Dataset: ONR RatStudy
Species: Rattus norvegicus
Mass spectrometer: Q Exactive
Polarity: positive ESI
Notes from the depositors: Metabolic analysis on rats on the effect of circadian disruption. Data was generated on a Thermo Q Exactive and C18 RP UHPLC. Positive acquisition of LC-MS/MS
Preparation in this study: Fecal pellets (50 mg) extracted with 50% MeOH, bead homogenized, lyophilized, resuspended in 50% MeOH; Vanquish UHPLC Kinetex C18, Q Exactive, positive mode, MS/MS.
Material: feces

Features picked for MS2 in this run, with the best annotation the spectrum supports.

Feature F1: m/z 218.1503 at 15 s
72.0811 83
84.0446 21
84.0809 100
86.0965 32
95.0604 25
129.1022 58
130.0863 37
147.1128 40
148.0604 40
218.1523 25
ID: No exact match. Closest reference: Lysyl-Isoleucine, CCC(C)C(NC(=O)C(N)CCCCN)C(=O)O ([M+H]+ 260.1969), shifted by -42.0470 (-C3H6). That gives C9H19N3O3 ([M+H]+). Treat the relationship as a lead only.
Annotated peaks: 72.0811 C4H10N+; 84.0446 C4H6NO+; 84.0809 C5H10N+; 86.0965 C5H12N+; 129.1022 C6H13N2O+ (loss of C3H7NO2); 130.0863 C6H12NO2+ (loss of C3H8N2O); 147.1128 C6H15N2O2+ (loss of C3H5NO); 218.1523 precursor

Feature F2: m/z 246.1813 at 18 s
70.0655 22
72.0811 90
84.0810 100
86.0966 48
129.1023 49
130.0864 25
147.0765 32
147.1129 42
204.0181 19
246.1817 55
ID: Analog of Lysyl-Isoleucine (CCC(C)C(NC(=O)C(N)CCCCN)C(=O)O); mass difference -14.0157, -CH2. That gives C11H23N3O3 ([M+H]+). The formula is firmer than the structure.
Annotated peaks: 70.0655 C4H8N+; 72.0811 C4H10N+; 84.0810 C5H10N+; 86.0966 C5H12N+; 129.1023 C6H13N2O+; 130.0864 C6H12NO2+; 147.0765 C5H11N2O3+ (loss of C6H13N); 147.1129 C6H15N2O2+ (loss of C5H9NO); 246.1817 precursor

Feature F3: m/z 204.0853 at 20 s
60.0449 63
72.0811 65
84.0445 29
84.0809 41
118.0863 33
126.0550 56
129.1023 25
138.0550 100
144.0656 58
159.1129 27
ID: The ion is C8H14NO5+. Possibly formed in the source. Confidence 1.00.
Annotated peaks: 60.0449 C2H6NO+; 72.0811 C4H10N+; 84.0445 C4H6NO+; 84.0809 C5H10N+; 118.0863 C5H12NO2+ (loss of C3H2O3); 126.0550 C6H8NO2+ (loss of C2H6O3); 138.0550 C7H8NO2+ (loss of CH6O3); 144.0656 C6H10NO3+ (loss of C2H4O2)

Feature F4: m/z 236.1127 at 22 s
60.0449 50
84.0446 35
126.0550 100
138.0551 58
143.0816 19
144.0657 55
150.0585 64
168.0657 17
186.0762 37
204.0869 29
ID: The ion is C9H18NO6+. Confidence 1.00.
Annotated peaks: 60.0449 C2H6NO+; 84.0446 C4H6NO+; 126.0550 C6H8NO2+; 138.0551 C7H8NO2+ (loss of C2H10O4); 144.0657 C6H10NO3+ (loss of C3H8O3); 168.0657 C8H10NO3+ (loss of CH8O3); 186.0762 C8H12NO4+ (loss of CH6O2); 204.0869 C8H14NO5+ (loss of CH4O)

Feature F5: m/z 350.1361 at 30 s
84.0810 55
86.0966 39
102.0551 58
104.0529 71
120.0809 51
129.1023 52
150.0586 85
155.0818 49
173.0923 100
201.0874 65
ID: C13H24N3O6S+; most likely C13H23N3O6S as [M+H]+. No structure assigned. Confidence 0.95.
Annotated peaks: 84.0810 C5H10N+; 86.0966 C5H12N+; 102.0551 C4H8NO2+; 104.0529 C4H10NS+; 120.0809 C8H10N+; 129.1023 C6H13N2O+; 150.0586 C5H12NO2S+; 155.0818 C7H11N2O2+; 173.0923 C7H13N2O3+; 201.0874 C8H13N2O4+

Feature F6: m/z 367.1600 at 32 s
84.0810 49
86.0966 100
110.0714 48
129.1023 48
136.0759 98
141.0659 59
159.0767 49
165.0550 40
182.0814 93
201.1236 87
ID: C16H23N4O6+; most likely C16H22N4O6 as [M+H]+. No structure assigned. Confidence 0.90.
Annotated peaks: 84.0810 C5H10N+; 86.0966 C5H12N+; 110.0714 C5H8N3+; 129.1023 C6H13N2O+; 136.0759 C8H10NO+; 141.0659 C6H9N2O2+; 159.0767 C6H11N2O3+; 165.0550 C9H9O3+; 182.0814 C9H12NO3+; 201.1236 C9H17N2O3+

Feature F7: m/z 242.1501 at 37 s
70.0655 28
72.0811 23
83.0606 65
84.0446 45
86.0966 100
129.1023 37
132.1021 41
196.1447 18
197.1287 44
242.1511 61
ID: The ion is C11H20N3O3+. Confidence 0.99.
Annotated peaks: 70.0655 C4H8N+; 72.0811 C4H10N+; 83.0606 C4H7N2+; 84.0446 C4H6NO+; 86.0966 C5H12N+; 129.1023 C6H13N2O+; 132.1021 C6H14NO2+; 196.1447 C10H18N3O+ (loss of CH2O2); 197.1287 C10H17N2O2+ (loss of CH3NO); 242.1511 precursor

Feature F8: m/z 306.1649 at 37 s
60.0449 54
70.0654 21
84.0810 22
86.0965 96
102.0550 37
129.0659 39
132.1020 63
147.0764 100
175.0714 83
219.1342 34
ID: C12H24N3O6+; most likely C12H23N3O6 as [M+H]+. No structure assigned. Confidence 0.97.
Structure candidates for C12H23N3O6 [M+H]+, most likely first: Ser-Ser-Leu, CC(C)CC(NC(=O)C(CO)NC(=O)C(N)CO)C(=O)O (0.49); Ser-Ser-Ile, CCC(C)C(NC(=O)C(CO)NC(=O)C(N)CO)C(=O)O (0.10); none of these (0.41)
Annotated peaks: 60.0449 C2H6NO+; 70.0654 C4H8N+; 84.0810 C5H10N+; 86.0965 C5H12N+; 102.0550 C4H8NO2+; 129.0659 C5H9N2O2+; 132.1020 C6H14NO2+; 147.0764 C5H11N2O3+; 175.0714 C6H11N2O4+; 219.1342 C9H19N2O4+ (loss of C3H5NO2)
